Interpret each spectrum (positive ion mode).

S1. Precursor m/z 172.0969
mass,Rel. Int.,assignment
70.0658,999,C4H8N+
72.0452,26,
84.0450,31,
89.0715,26,
89.9403,86,
96.0450,54,C5H6NO+
98.0610,23,
107.9509,70,
112.0760,935,C6H10NO+
113.0599,28,
125.9614,58,
126.0916,58,C7H12NO+
130.0864,224,C6H12NO2+
130.9666,101,
140.0707,121,C7H10NO2+
148.9770,248,
172.0970,104,C8H14NO3+ (precursor)
-> C8H14NO3+; most likely C8H13NO3 as [M+H]+. No structure assigned. It comes off at 136 s.

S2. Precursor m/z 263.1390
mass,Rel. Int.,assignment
69.0339,21,C4H5O+
84.0447,16,C4H6NO+
87.0444,56,C4H7O2+
91.0545,20,C7H7+
105.0701,36,C8H9+
111.0441,31,C6H7O2+
119.0856,43,C9H11+
120.0809,29,C8H10N+
127.0383,15,C6H7O3+
133.0647,16,C9H9O+
133.1022,14,C10H13+
139.0388,39,C7H7O3+
143.0860,19,C11H11+
145.1022,22,C11H13+
147.0806,24,C10H11O+
157.1014,16,C12H13+
161.0718,21,C9H9N2O+
161.0961,17,C11H13O+
173.0955,16,
175.0742,28,
178.1100,16,
188.0945,15,
189.1027,42,C11H13N2O+
203.0827,23,C11H11N2O2+
203.1190,132,C12H15N2O+
204.1010,14,
216.0887,17,
217.0850,20,
217.1210,20,
218.1166,16,
231.0762,36,
231.1132,225,C13H15N2O2+
245.0467,19,
245.0904,18,
245.1278,121,
263.1389,999,C14H19N2O3+ (precursor)
-> The ion is C14H19N2O3+. It comes off at 138 s.

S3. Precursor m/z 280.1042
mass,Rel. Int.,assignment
113.0236,131,C5H5O3+
136.0619,328,C5H6N5+
145.0497,22,
160.0624,34,
178.0726,23,
188.0567,999,C8H6N5O+
202.0863,23,
206.0669,152,C8H8N5O2+
220.0827,345,C9H10N5O2+
220.1336,20,
230.0806,28,
248.0763,77,
262.1087,27,
280.1050,398,C11H14N5O4+ (precursor)
-> C11H14N5O4+; most likely C11H13N5O4 as [M+H]+. No structure assigned. It comes off at 139 s.
Candidates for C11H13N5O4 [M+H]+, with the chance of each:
0.17 COC(=O)CC(Nc1ncnc2nc[nH]c12)C(=O)OC (in silico)
0.83 something else

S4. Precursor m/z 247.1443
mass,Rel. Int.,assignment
86.0966,23,C5H12N+
98.0604,18,C5H8NO+
99.0444,21,C5H7O2+
105.0702,23,C8H9+
110.0607,18,C6H8NO+
111.0436,18,C6H7O2+
131.0857,31,C10H11+
143.0853,20,C11H11+
145.0646,20,C10H9O+
145.1013,40,C11H13+
159.0807,28,C11H11O+
173.0591,19,
173.0953,78,
174.1149,27,
177.0902,20,
185.0600,24,
186.1155,23,
187.0755,36,C12H11O2+
187.1108,34,
188.0704,18,C11H10NO2+
191.1075,22,C12H15O2+
201.0683,21,
201.0908,32,C13H13O2+
201.1390,153,C13H17N2+
203.1544,50,C13H19N2+
209.1283,17,C11H17N2O2+
219.0765,37,
219.1051,16,
219.1489,28,C13H19N2O+
229.0511,15,
229.1340,435,C14H17N2O+
230.1176,31,C14H16NO2+
247.1445,999,C14H19N2O2+ (precursor)
-> The ion is C14H19N2O2+. It comes off at 140 s.

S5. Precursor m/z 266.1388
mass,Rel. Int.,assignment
69.0704,43,C5H9+
70.0655,47,C4H8N+
101.0599,66,C5H9O2+
107.0853,46,C8H11+
109.0648,53,C7H9O+
111.0442,41,C6H7O2+
115.0770,40,
120.0806,46,C8H10N+
135.0803,44,C9H11O+
136.0753,54,C8H10NO+
138.0544,82,C7H8NO2+
160.0755,40,C10H10NO+
174.0912,53,C11H12NO+
178.0862,120,C10H12NO2+
178.1219,52,
184.0753,49,C12H10NO+
188.1071,82,C12H14NO+
190.1217,52,
192.0655,51,C10H10NO3+
192.1019,59,C11H14NO2+
204.1015,43,C12H14NO2+
206.0812,137,C11H12NO3+
206.1179,131,C12H16NO2+
216.1022,105,C13H14NO2+
218.7912,118,
220.0596,40,
220.0967,92,C12H14NO3+
220.1694,55,
234.0745,104,
234.1133,500,C13H16NO3+
238.1073,49,C12H16NO4+
248.0930,132,
248.1279,521,C14H18NO3+
248.1592,60,
252.0868,206,
266.1389,999,C14H20NO4+ (precursor)
-> The ion is C14H20NO4+. It comes off at 143 s.

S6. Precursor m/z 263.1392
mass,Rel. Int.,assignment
55.0185,13,
83.0496,14,
91.0550,16,C7H7+
111.0439,18,C6H7O2+
116.0709,15,
119.0859,25,C9H11+
120.0808,26,C8H10N+
127.0392,19,C6H7O3+
145.1013,16,C11H13+
147.0809,27,C10H11O+
157.1012,15,
161.0592,13,
161.0950,20,
173.0229,16,
173.0959,19,C12H13O+
175.0760,27,C11H11O2+
175.1109,18,
185.0966,13,
188.0938,20,
189.1026,42,C11H13N2O+
203.0673,13,
203.0836,23,
203.1186,159,C12H15N2O+
216.0892,34,
217.0859,24,C13H13O3+
217.1228,12,
218.0826,13,
218.1170,19,
219.1135,12,
223.7969,16,
231.0760,22,
231.1128,382,C13H15N2O2+
235.1443,16,C13H19N2O2+
245.1292,98,C14H17N2O2+
246.1139,14,
263.1391,999,C14H19N2O3+ (precursor)
-> The ion is C14H19N2O3+. It comes off at 144 s.

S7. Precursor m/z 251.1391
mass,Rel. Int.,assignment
59.0498,58,C3H7O+
84.0813,39,C5H10N+
91.0545,81,C7H7+
93.0701,50,C7H9+
105.0702,50,C8H9+
107.0857,57,C8H11+
109.0650,39,C7H9O+
119.0498,36,C8H7O+
119.0856,44,C9H11+
120.0811,225,C8H10N+
121.0649,48,C8H9O+
121.0755,40,C7H9N2+
124.0758,75,C7H10NO+
131.0856,50,C10H11+
133.0645,44,C9H9O+
133.1012,44,C10H13+
135.0808,56,C9H11O+
145.0654,48,C10H9O+
145.1013,55,C11H13+
149.0597,61,C9H9O2+
162.0922,45,C10H12NO+
163.0757,121,C10H11O2+
163.1112,51,C11H15O+
173.0592,37,
173.0959,41,C12H13O+
177.1026,97,C10H13N2O+
180.1019,135,C10H14NO2+
191.0703,90,C11H11O3+
191.1197,220,
206.0814,44,C11H12NO3+
206.1185,61,C12H16NO2+
219.0773,55,
219.1130,767,C12H15N2O2+
221.1303,58,
233.0942,121,
251.1388,999,C13H19N2O3+ (precursor)
-> The ion is C13H19N2O3+. It comes off at 145 s.

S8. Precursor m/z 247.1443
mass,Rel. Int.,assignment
74.0607,37,
86.0970,19,
98.0606,24,
105.0705,30,
107.0499,20,
109.0655,26,
111.0443,22,
115.0392,27,
121.0657,22,
124.0869,19,
131.0856,44,C10H11+
139.0392,68,
145.0640,23,
145.1015,36,
146.1183,38,
157.1020,29,
159.0809,40,C11H11O+
159.1163,36,
161.0953,29,
169.0498,28,
173.0965,49,C12H13O+
186.1151,34,
187.0749,30,
187.1105,35,
201.0907,39,C13H13O2+
201.1389,351,C13H17N2+
203.1544,19,
214.1098,22,
219.1038,22,
229.0625,24,
229.1338,936,C14H17N2O+
229.1544,22,
247.1444,999,C14H19N2O2+ (precursor)
-> The ion is C14H19N2O2+. It comes off at 146 s.

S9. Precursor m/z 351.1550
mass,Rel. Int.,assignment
74.0970,141,C4H12N+
95.0863,76,C7H11+
110.0605,100,C6H8NO+
122.0718,71,
136.0757,81,C8H10NO+
138.0918,147,C8H12NO+
146.0605,147,C9H8NO+
157.1020,89,C12H13+
160.0758,74,C10H10NO+
173.0965,80,C12H13O+
185.0609,73,C12H9O2+
201.0910,71,C13H13O2+
202.0886,82,
231.0665,80,C13H11O4+
241.0721,379,C11H13O6+
241.0950,78,C11H15NO5+•
245.1276,74,
259.1064,83,C11H17NO6+•
273.1206,135,C12H19NO6+•
275.1393,82,C15H19N2O3+
287.1373,203,C13H21NO6+•
291.0985,74,C14H15N2O5+
291.1337,177,
301.1185,183,C16H17N2O4+
303.3286,75,
305.1109,115,
305.1502,86,C16H21N2O4+
315.1312,75,
319.0930,83,
319.1300,360,C16H19N2O5+
319.1660,134,
333.1057,138,
333.1448,375,C17H21N2O5+
333.1852,81,
334.1298,96,C17H20NO6+
351.1547,999,C17H23N2O6+ (precursor)
-> Best ion formula, uncertain: C17H23N2O6+. It comes off at 146 s.

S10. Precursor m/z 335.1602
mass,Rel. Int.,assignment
69.0338,28,
74.0970,43,C4H12N+
83.0497,35,C5H7O+
105.0701,31,
124.0759,37,C7H10NO+
136.0761,35,C8H10NO+
138.0552,27,
159.0809,29,
173.0959,40,C12H13O+
187.0750,42,C12H11O2+
201.0892,29,
202.1096,31,
213.0898,30,
215.0693,38,
218.9401,69,
229.0991,172,
229.1218,41,
230.1050,91,C13H14N2O2+•
243.0750,29,
243.1113,81,
247.0985,30,
257.1259,35,
261.1224,63,
271.1056,89,
275.1030,101,C14H15N2O4+
275.1388,64,
285.0886,36,
285.1224,32,
289.1165,77,
289.1528,33,
303.0982,70,
303.1338,851,C16H19N2O4+
303.1731,48,
317.1125,250,
317.1503,145,C17H21N2O4+
335.1609,999,C17H23N2O5+ (precursor)
-> The ion is C17H23N2O5+. It comes off at 146 s.

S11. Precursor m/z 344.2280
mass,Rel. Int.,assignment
74.0969,68,
87.0445,37,
89.0602,999,C4H9O2+
133.0861,427,C6H13O3+
177.1120,77,C8H17O4+
327.2007,48,
-> heptaethylene glycol, OCCOCCOCCOCCOCCOCCOCCO; C14H30O8, [M+NH4]+. No standard was run. Likely class: Organooxygen compounds. It comes off at 147 s.
Candidates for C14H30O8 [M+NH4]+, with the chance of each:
0.95 heptaethylene glycol, OCCOCCOCCOCCOCCOCCOCCO
0.05 something else

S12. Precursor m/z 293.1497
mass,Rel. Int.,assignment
105.0704,17,C8H9+
124.0761,28,C7H10NO+
135.0811,14,
136.0756,20,C8H10NO+
138.0916,17,C8H12NO+
145.1017,15,
147.0805,18,C10H11O+
150.0921,14,
159.0802,19,C11H11O+
161.0961,14,
162.0909,15,C10H12NO+
163.0867,24,C9H11N2O+
187.0866,35,C11H11N2O+
188.0945,27,
201.1016,30,
205.0976,25,C11H13N2O2+
215.1179,24,C13H15N2O+
217.0968,15,C12H13N2O2+
217.1332,53,C13H17N2O+
219.1140,14,
229.0993,22,
233.0912,33,
233.1293,62,C13H17N2O2+
243.1133,43,C14H15N2O2+
247.1085,25,C13H15N2O3+
247.1418,18,
248.1279,22,C14H18NO3+
249.1593,17,
261.0894,26,
261.1233,367,C14H17N2O3+
261.1566,20,
265.1530,14,
275.1021,35,
275.1385,211,
276.1237,15,C15H18NO4+
293.1504,999,C15H21N2O4+ (precursor)
-> The ion is C15H21N2O4+. It comes off at 148 s.

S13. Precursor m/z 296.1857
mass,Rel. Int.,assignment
70.0658,22,C4H8N+
74.0970,55,C4H12N+
84.0814,23,C5H10N+
105.0707,24,C8H9+
107.0861,19,C8H11+
124.0761,19,C7H10NO+
139.0391,19,C7H7O3+
149.0964,18,C10H13O+
176.0707,24,
176.1069,32,C11H14NO+
190.0877,22,
190.1227,22,C12H16NO+
204.1021,27,
204.1384,20,C13H18NO+
208.0965,22,C11H14NO3+
208.1338,35,C12H18NO2+
215.0546,19,
218.0816,25,
218.1177,19,C13H16NO2+
218.8430,24,
222.1124,30,C12H16NO3+
222.1493,98,C13H20NO2+
232.0970,32,
236.0912,22,
236.1645,53,C14H22NO2+
246.1119,22,
250.1068,22,
250.1452,25,C14H20NO3+
251.1467,55,
264.0894,25,
264.1245,66,
264.1634,19,
278.1028,31,
278.1404,39,
278.1751,24,C16H24NO3+
296.1862,999,C16H26NO4+ (precursor)
-> The ion is C16H26NO4+. It comes off at 148 s.

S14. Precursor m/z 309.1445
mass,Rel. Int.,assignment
102.0551,152,C4H8NO2+
105.0702,70,C8H9+
120.0810,541,C8H10N+
124.0757,156,C7H10NO+
136.0755,85,C8H10NO+
138.0913,180,C8H12NO+
147.0802,90,C10H11O+
152.0704,97,C8H10NO2+
157.1013,91,C12H13+
159.0798,83,
161.0590,78,
162.0760,201,C6H12NO4+
173.0965,86,C12H13O+
175.0755,115,C11H11O2+
175.1115,78,C12H15O+
192.1016,110,C11H14NO2+
203.0681,80,
204.1021,113,C12H14NO2+
217.0980,75,C12H13N2O2+
219.9890,69,
220.0972,69,C12H14NO3+
231.0659,73,C13H11O4+
231.1129,72,C13H15N2O2+
246.1126,96,C14H16NO3+
249.1240,129,C13H17N2O3+
259.1436,125,
263.1006,81,
263.1371,74,
264.1219,76,
277.0810,93,
277.1185,347,C14H17N2O4+
277.1536,75,
291.0956,146,
291.1324,261,
292.1171,123,
309.1439,999,C15H21N2O5+ (precursor)
-> C15H21N2O5+; most likely C15H20N2O5 as [M+H]+. No structure assigned. Likely class: Carboxylic acids and derivatives. It comes off at 148 s.
Candidates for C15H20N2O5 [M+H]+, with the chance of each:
0.04 CC(NCCC(=O)NC(Cc1ccccc1)C(=O)O)C(=O)O (in silico)
0.03 COC(=O)CC(N)C(=O)NC(Cc1ccccc1)C(=O)OC
0.03 NC(Cc1ccccc1)C(=O)NC(CCCC(=O)O)C(=O)O (in silico)
0.90 something else

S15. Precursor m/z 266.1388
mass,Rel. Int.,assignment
74.0972,195,C4H12N+
101.0602,84,C5H9O2+
105.0706,52,C8H9+
107.0858,65,C8H11+
121.0653,48,C8H9O+
160.0760,52,C10H10NO+
164.0698,49,
166.0866,48,C9H12NO2+
174.0921,105,C11H12NO+
174.1132,76,C8H16NO3+
176.1075,57,C11H14NO+
178.0865,146,C10H12NO2+
188.0715,70,C11H10NO2+
188.1076,79,C12H14NO+
190.0871,59,C11H12NO2+
192.0654,54,C10H10NO3+
192.1013,78,
202.0872,66,C12H12NO2+
204.1024,94,C12H14NO2+
206.0822,140,C11H12NO3+
206.1184,149,C12H16NO2+
206.1556,47,
208.0598,54,
216.0665,47,
216.1014,72,
220.0984,133,C12H14NO3+
220.1338,59,C13H18NO2+
234.0774,135,
234.1123,561,C13H16NO3+
234.1522,60,
248.0580,47,
248.0924,153,
248.1287,509,C14H18NO3+
248.1645,61,
252.0867,268,
266.1398,999,C14H20NO4+ (precursor)
-> The ion is C14H20NO4+. It comes off at 149 s.

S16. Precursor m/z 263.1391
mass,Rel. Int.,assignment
55.0187,34,C3H3O+
69.0343,44,C4H5O+
91.0552,43,C7H7+
95.0497,43,C6H7O+
105.0703,72,C8H9+
119.0860,68,C9H11+
120.0813,61,C8H10N+
131.0863,43,C10H11+
133.0653,55,C9H9O+
143.0857,53,C11H11+
145.1013,38,C11H13+
147.0809,65,C10H11O+
157.1009,49,C12H13+
159.0813,34,C11H11O+
161.0598,38,C10H9O2+
161.0959,35,C11H13O+
171.1172,34,C13H15+
173.0967,41,C12H13O+
175.0753,89,C11H11O2+
175.1118,59,C12H15O+
186.0914,39,C12H12NO+
188.0936,42,
189.0901,60,
199.0742,36,
203.0848,52,
203.1194,147,C12H15N2O+
216.0895,52,
217.0853,52,
218.1180,35,C13H16NO2+
219.0785,37,
231.0753,73,
231.1129,730,C13H15N2O2+
245.0916,82,
245.1270,91,
246.1134,61,C14H16NO3+
263.1394,999,C14H19N2O3+ (precursor)
-> The ion is C14H19N2O3+. It comes off at 150 s.

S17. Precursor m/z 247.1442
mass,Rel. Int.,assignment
56.0503,34,C3H6N+
69.0341,56,C4H5O+
86.0969,41,C5H12N+
105.0703,91,C8H9+
119.0859,70,C9H11+
130.0655,34,C9H8N+
131.0860,80,C10H11+
133.1012,36,C10H13+
139.0390,128,
145.0651,80,C10H9O+
145.1017,90,C11H13+
159.0804,133,C11H11O+
159.1165,94,C12H15+
173.0590,54,
173.0961,128,C12H13O+
175.0762,45,C11H11O2+
176.1069,38,C11H14NO+
177.0920,44,C11H13O2+
187.0741,76,
187.1104,65,
201.0915,94,C13H13O2+
201.1383,108,C13H17N2+
202.1222,39,C13H16NO+
203.1181,223,C12H15N2O+
203.1546,103,C13H19N2+
204.1009,43,
205.0151,38,
215.0827,62,
219.1141,46,C12H15N2O2+
229.0527,68,
229.0943,40,
229.1346,539,C14H17N2O+
230.0838,41,
230.1161,44,
239.8757,39,
247.1447,999,C14H19N2O2+ (precursor)
-> The ion is C14H19N2O2+. It comes off at 151 s.

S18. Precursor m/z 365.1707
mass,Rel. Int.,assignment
55.0186,45,C3H3O+
74.0971,144,C4H12N+
83.0496,45,C5H7O+
111.0445,49,C6H7O2+
143.0848,48,
145.1016,45,C11H13+
147.0808,41,C10H11O+
149.0596,55,C9H9O2+
159.0806,50,C11H11O+
173.0965,44,C12H13O+
201.0900,47,
203.0706,46,C12H11O3+
213.0916,52,C14H13O2+
215.1077,41,C14H15O2+
231.1023,49,C14H15O3+
245.0847,50,C17H11NO+•
255.1132,44,C15H15N2O2+
259.1003,51,
273.1200,68,
287.1006,94,
287.1374,75,C13H21NO6+•
288.0874,41,C15H14NO5+
291.1330,61,
301.1153,106,
305.1112,89,
305.1508,79,C16H21N2O4+
315.1344,112,C17H19N2O4+
319.1246,90,
319.1645,48,
321.1848,41,
333.1065,120,
333.1448,269,C17H21N2O5+
333.1887,219,
347.1216,82,
347.1606,346,C18H23N2O5+
365.1712,999,C18H25N2O6+ (precursor)
-> The ion is C18H25N2O6+. It comes off at 156 s.

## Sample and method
Source given for the study: environmental samples
Instrument: Q Exactive HF
Preparation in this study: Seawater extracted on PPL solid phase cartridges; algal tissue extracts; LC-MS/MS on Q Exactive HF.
Extract: PPL solid phase extraction
Water position: Mid_water
Material: seawater dissolved organic matter
Setting: kelp forest site 1
Data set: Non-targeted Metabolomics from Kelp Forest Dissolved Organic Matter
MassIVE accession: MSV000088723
